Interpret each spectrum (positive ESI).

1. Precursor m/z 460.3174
strong (>30%): 301.2278 [C19H29N2O+]
medium (5-30%): 329.2227 [C20H29N2O2+] 313.2487 [C17H33N2O3+] 302.2314 188.1436 [C13H18N+] 154.1592 [C10H20N+]
weak (<5%): 123.0803
ID: Composition C26H42N3O4+; not identified further. Class: Carboxylic acids and derivatives. tR 7.0 min.

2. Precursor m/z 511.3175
strong (>30%): 493.3066 [C30H41N2O4+ (H2O lost)] 475.2958 [C30H39N2O3+ (2 H2O lost)] 207.1132 [C11H15N2O2+] 197.0922 [C9H13N2O3+] 195.1130 [C10H15N2O2+] 153.1024 [C8H13N2O+]
medium (5-30%): 511.3169 [C30H43N2O5+ (precursor)] 494.3094 476.3022 457.2853 [C30H37N2O2+ (3 H2O lost)] 323.2011 [C22H27O2+] 281.1904 [C20H25O+] 253.1952 [C19H25+] 122.0602 [C7H8NO+]
ID: Ion C30H43N2O5+, likely [M+H]+ of C30H42N2O5; structure open. tR 7.1 min.

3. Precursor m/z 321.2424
strong (>30%): 303.2323 [C20H31O2+ (H2O lost)] 189.1640 [C14H21+] 163.1484 [C12H19+] 121.1013 [C9H13+] 109.1013 [C8H13+]
medium (5-30%): 285.2217 [C20H29O+ (2 H2O lost)] 267.2112 [C20H27+ (3 H2O lost)] 161.1327 [C12H17+] 149.1328 [C11H17+] 147.1171 [C11H15+] 135.1170 [C10H15+] 133.1013 [C10H13+] 119.0857 [C9H11+] 107.0857 [C8H11+]
ID: Level 3: related to the [M+H-H2O]+ ion of Deoxycholic acid, CC(CCC(=O)O)C1CCC2C3CCC4CC(O)CCC4(C)C3CC(O)C12C, with -C4H6 (-54.0470 Da). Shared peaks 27, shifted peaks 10. Ion formula C20H33O3+. The link is tentative. tR 7.4 min.

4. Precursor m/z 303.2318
strong (>30%): 303.2324 [C20H31O2+ (precursor)] 121.1014 [C9H13+]
medium (5-30%): 285.2218 [C20H29O+ (H2O lost)] 267.2110 [C20H27+ (2 H2O lost)] 189.1640 [C14H21+] 175.1485 [C13H19+] 163.1485 [C12H19+] 161.1327 [C12H17+] 149.1328 [C11H17+] 147.1170 [C11H15+] 135.1169 [C10H15+] 133.1015 [C10H13+] 109.1013 [C8H13+] 107.0856 [C8H11+]
ID: Composition C20H31O2+; not identified further. Possibly an in-source product of scan 3. tR 7.5 min.

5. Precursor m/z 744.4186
strong (>30%): 744.4187 [C38H58N5O10+ (precursor)] 564.2672 [C26H38N5O9+] 532.3024 [C28H42N3O7+] 514.2917 [C28H40N3O6+] 334.1402 [C16H20N3O5+] 280.2275 [C17H30NO2+] 100.0758 [C5H10NO+]
medium (5-30%): 420.1770 [C20H26N3O7+] 352.1508 [C16H22N3O6+] 213.1237 [C10H17N2O3+] 208.0607 [C10H10NO4+] 181.1589 [C12H21O+] 171.0767 [C7H11N2O3+] 145.0973 [C6H13N2O2+]
ID: Ion C38H58N5O10+, likely [M+H]+ of C38H57N5O10; structure open. Class: Peptidomimetics. tR 7.6 min.
Ranked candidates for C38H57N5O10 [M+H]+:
CCCCCCCCCC=CC(=O)N(O)CCCCC(NC(=O)C1COC(c2ccccc2O)=N1)C(=O)OC(C)CC(=O)NC1CCCCN(O)C1=O (in silico): 0.10
something else: 0.90

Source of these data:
Source: Mycobacterium sp. OK889
Mass spectrometer: Q Exactive
Strain: Mycobacterium sp. OK889
Method: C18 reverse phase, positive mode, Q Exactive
Extract: methanol-water (1:1)
Material: culture supernatant
Medium: R2A
Dataset: Populus trees 153 microbial isolates
